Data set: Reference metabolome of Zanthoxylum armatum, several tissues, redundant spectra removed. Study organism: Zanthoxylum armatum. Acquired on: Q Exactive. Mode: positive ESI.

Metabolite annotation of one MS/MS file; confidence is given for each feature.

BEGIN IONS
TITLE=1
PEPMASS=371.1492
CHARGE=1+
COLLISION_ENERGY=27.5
371.150 11 precursor
353.139 22 C21H21O5+ (loss of H2O)
341.139 19 C20H21O5+ (loss of CH2O)
326.114 7
323.092 5 C19H15O5+ (loss of C2H8O)
321.112 14 C20H17O4+ (loss of CH6O2)
309.112 12 C19H17O4+ (loss of C2H6O2)
300.099 5
293.117 6 C19H17O3+ (loss of C2H6O3)
285.076 5 C16H13O5+ (loss of C5H10O)
278.094 8
277.086 13 C18H13O3+ (loss of C3H10O3)
263.071 5
249.091 10 C17H13O2+
241.086 5 C15H13O3+
231.102 7 C14H15O3+
203.106 11 C13H15O2+
202.099 14 C13H14O2+•
201.091 100 C13H13O2+
191.070 6 C11H11O3+
189.091 6 C12H13O2+
188.083 5
187.076 10 C12H11O2+
167.071 20 C9H11O3+
159.081 5 C11H11O+
158.073 9
157.065 10 C11H9O+
153.055 46 C8H9O3+
151.075 9 C9H11O2+
139.039 8 C7H7O3+
138.032 5
137.060 8 C8H9O2+
135.044 8 C8H7O2+
125.060 9 C7H9O2+
107.050 8 C7H7O+
79.055 5 C6H7+
END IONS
Ion formula C21H23O6+; adduct and structure open.

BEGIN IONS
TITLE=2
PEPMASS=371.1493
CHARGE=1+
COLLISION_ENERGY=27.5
371.150 29 precursor
353.140 53 C21H21O5+ (loss of H2O)
341.138 12 C20H21O5+ (loss of CH2O)
326.114 12
321.112 24 C20H17O4+ (loss of CH6O2)
309.111 16
301.106 16
300.099 67 C17H16O5+•
293.116 21
285.076 59 C16H13O5+ (loss of C5H10O)
283.097 100 C17H15O4+ (loss of C4H8O2)
278.094 12 C18H14O3+•
277.085 18
268.074 14 C16H12O4+•
263.071 14
261.091 24 C18H13O2+
255.102 27 C16H15O3+
247.096 16 C14H15O4+
241.086 14 C15H13O3+
240.079 28 C15H12O3+•
239.071 27 C15H11O3+
237.091 15 C16H13O2+
233.095 12
225.055 12 C14H9O3+
217.086 53 C13H13O3+
195.081 13 C14H11O+
187.075 21 C12H11O2+
175.075 16 C11H11O2+
167.070 31 C9H11O3+
159.081 15 C11H11O+
156.057 12 C11H8O+•
151.076 12 C9H11O2+
137.060 86 C8H9O2+
109.102 11 C8H13+
79.055 14 C6H7+
57.071 21 C4H9+
END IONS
Ion formula C21H23O6+; adduct and structure open.

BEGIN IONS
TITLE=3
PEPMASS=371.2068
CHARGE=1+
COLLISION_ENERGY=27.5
353.139 6
300.100 7
217.086 8
209.154 17 C13H21O2+
191.143 60 C13H19O+
173.133 83 C13H17+
167.071 7 C9H11O3+
163.148 13 C12H19+
158.109 9
153.091 10 C9H13O2+
147.117 8 C11H15+
145.101 14 C11H13+
145.050 7 C6H9O4+
143.086 8 C11H11+
137.060 10 C8H9O2+
135.117 7 C10H15+
135.081 8 C9H11O+
133.101 93 C10H13+
131.086 33 C10H11+
127.039 7 C6H7O3+
121.102 11 C9H13+
119.086 11 C9H11+
109.065 100 C7H9O+
107.086 14 C8H11+
105.070 23 C8H9+
97.066 8 C6H9O+
97.029 12 C5H5O2+
95.086 11 C7H11+
93.071 13 C7H9+
91.055 17 C7H7+
85.066 6 C5H9O+
85.029 34 C4H5O2+
81.071 14 C6H9+
79.055 8 C6H7+
69.071 6 C5H9+
69.034 14 C4H5O+
END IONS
Ion formula C19H31O7+; adduct and structure open.

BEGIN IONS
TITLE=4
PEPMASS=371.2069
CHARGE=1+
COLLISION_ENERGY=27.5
209.154 14 C13H21O2+
191.143 13 C13H19O+
173.133 10 C13H17+
153.091 11 C9H13O2+
145.050 5 C6H9O4+
135.081 5 C9H11O+
133.101 12 C10H13+
131.086 4
127.039 4 C6H7O3+
109.065 100 C7H9O+
97.029 5 C5H5O2+
85.029 19 C4H5O2+
81.071 5 C6H9+
69.034 5 C4H5O+
END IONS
Ion formula C19H31O7+; adduct and structure open.

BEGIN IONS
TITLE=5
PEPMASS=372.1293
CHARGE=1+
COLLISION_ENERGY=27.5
372.132 4 precursor
268.082 50 C12H14NO6+
250.071 38 C12H12NO5+
232.061 4
127.039 10 C6H7O3+
124.040 100 C6H6NO2+
109.029 16 C6H5O2+
106.029 67 C6H4NO+
99.045 4 C5H7O2+
97.029 5 C5H5O2+
85.029 11 C4H5O2+
81.034 26 C5H5O+
78.035 16 C5H4N+
69.034 11 C4H5O+
58.066 12 C3H8N+
53.040 4
END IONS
Ion C16H22NO9+, likely [M+H]+ of C16H21NO9; structure open.
Chance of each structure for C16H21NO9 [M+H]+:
- CC(C)(OC1OC(COC(=O)c2cccnc2)C(O)C(O)C1O)C(=O)O (in silico) (11%)
- something else (89%)

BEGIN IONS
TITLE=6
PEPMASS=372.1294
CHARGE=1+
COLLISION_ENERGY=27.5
268.082 51 C12H14NO6+
250.071 39 C12H12NO5+
232.061 3
127.039 10 C6H7O3+
124.040 100 C6H6NO2+
109.029 15 C6H5O2+
106.029 69 C6H4NO+
99.045 4 C5H7O2+
97.029 6 C5H5O2+
85.029 10 C4H5O2+
81.034 23 C5H5O+
78.035 18 C5H4N+
69.034 13 C4H5O+
58.066 13 C3H8N+
53.039 4
END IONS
Ion C16H22NO9+, likely [M+H]+ of C16H21NO9; structure open.
Chance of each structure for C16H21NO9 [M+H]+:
- CC(C)(OC1OC(COC(=O)c2cccnc2)C(O)C(O)C1O)C(=O)O (in silico) (11%)
- something else (89%)

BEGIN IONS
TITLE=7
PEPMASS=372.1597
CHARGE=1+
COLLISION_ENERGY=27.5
372.161 6 precursor
340.134 22 C23H18NO2+ (loss of CH4O)
251.107 5 C17H15O2+
219.081 16 C16H11O+
218.097 5 C16H12N+
191.086 17 C15H11+
105.034 100 C7H5O+
95.050 5 C6H7O+
53.040 7 C4H5+
END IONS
Ion formula probably C24H22NO3+.

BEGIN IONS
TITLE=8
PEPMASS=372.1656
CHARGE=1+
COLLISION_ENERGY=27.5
251.129 11 C14H19O4+
233.117 71 C14H17O3+
215.107 78 C14H15O2+
205.123 34 C13H17O2+
197.096 12 C14H13O+
187.112 50 C13H15O+
173.096 100 C12H13O+
169.101 9 C13H13+
159.117 26 C12H15+
159.080 11 C11H11O+
158.073 13 C11H10O+•
151.076 10 C9H11O2+
145.101 54 C11H13+
145.065 11 C10H9O+
143.086 7 C11H11+
143.070 14 C7H11O3+
137.060 9 C8H9O2+
133.102 11 C10H13+
133.065 23 C9H9O+
131.086 9 C10H11+
121.065 33 C8H9O+
117.070 9 C9H9+
107.086 24 C8H11+
107.050 11 C7H7O+
105.070 61 C8H9+
99.045 13 C5H7O2+
97.065 13 C6H9O+
95.050 9 C6H7O+
93.071 14 C7H9+
91.055 19 C7H7+
86.097 7
81.071 9 C6H9+
81.034 12 C5H5O+
79.055 19 C6H7+
69.034 8 C4H5O+
67.055 10 C5H7+
END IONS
Ion C17H26NO8+, likely [M+NH4]+ of C17H22O8; structure open.

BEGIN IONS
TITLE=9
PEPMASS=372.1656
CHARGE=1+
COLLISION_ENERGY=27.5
372.166 68 precursor
210.113 100 C11H16NO3+
192.102 7 C11H14NO2+
179.071 40 C10H11O3+
161.060 7 C10H9O2+
153.055 4 C8H9O3+
151.075 8 C9H11O2+
151.039 6 C8H7O3+
139.039 4 C7H7O3+
124.076 4
123.044 9 C7H7O2+
97.029 6 C5H5O2+
85.029 15 C4H5O2+
84.081 12 C5H10N+
69.034 9 C4H5O+
END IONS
Ion formula C17H26NO8+; adduct and structure open. Class: Organooxygen compounds.

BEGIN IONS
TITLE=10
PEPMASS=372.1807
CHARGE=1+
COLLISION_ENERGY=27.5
372.182 8 precursor
340.155 22 C20H22NO4+ (loss of CH4O)
322.144 6 C20H20NO3+ (loss of CH6O2)
296.165 16 C19H22NO2+ (loss of C2H4O3)
242.118 4 C15H16NO2+
235.097 6 C13H15O4+
131.070 26 C6H11O3+
121.065 26 C8H9O+
105.034 100 C7H5O+
99.045 5 C5H7O2+
95.050 4 C6H7O+
71.050 5 C4H7O+
53.040 4 C4H5+
END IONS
Ion C21H26NO5+, likely [M+H]+ of C21H25NO5; structure open.

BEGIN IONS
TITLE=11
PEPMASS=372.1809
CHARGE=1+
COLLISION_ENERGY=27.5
372.183 7 precursor
196.133 12 C11H18NO2+
177.055 100 C10H9O3+
165.091 16 C10H13O2+
150.068 4
149.060 6 C9H9O2+
145.029 49 C9H5O2+
117.034 18 C8H5O+
89.039 5 C7H5+
END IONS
Ion formula C21H26NO5+; adduct and structure open.

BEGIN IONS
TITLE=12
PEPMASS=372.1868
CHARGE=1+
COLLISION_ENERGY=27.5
326.159 3
295.102 6 C11H19O9+ (loss of C3H11NO)
259.081 5 C11H15O7+
223.117 6 C9H19O6+
210.113 5 C11H16NO3+
181.050 7 C9H9O4+
163.060 23 C6H11O5+
163.040 3
150.077 8 C5H12NO4+
145.050 42 C6H9O4+
133.050 98 C5H9O4+
127.039 22 C6H7O3+
115.039 78 C5H7O3+
109.029 8 C6H5O2+
99.045 5 C5H7O2+
97.029 56 C5H5O2+
91.040 3
87.045 56 C4H7O2+
85.029 100 C4H5O2+
72.081 4
69.034 76 C4H5O+
61.029 4 C2H5O2+
59.050 5 C3H7O+
57.034 25 C3H5O+
END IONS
Ion C14H30NO10+, likely [M+NH4]+ of C14H26O10; structure open.
Chance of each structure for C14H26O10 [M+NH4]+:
- CCCOC1OC(COC2OCC(O)C(O)C2O)C(O)C(O)C1O (24%)
- CC(C)OC1OC(COC2OCC(O)C(O)C2O)C(O)C(O)C1O (4%)
- something else (72%)
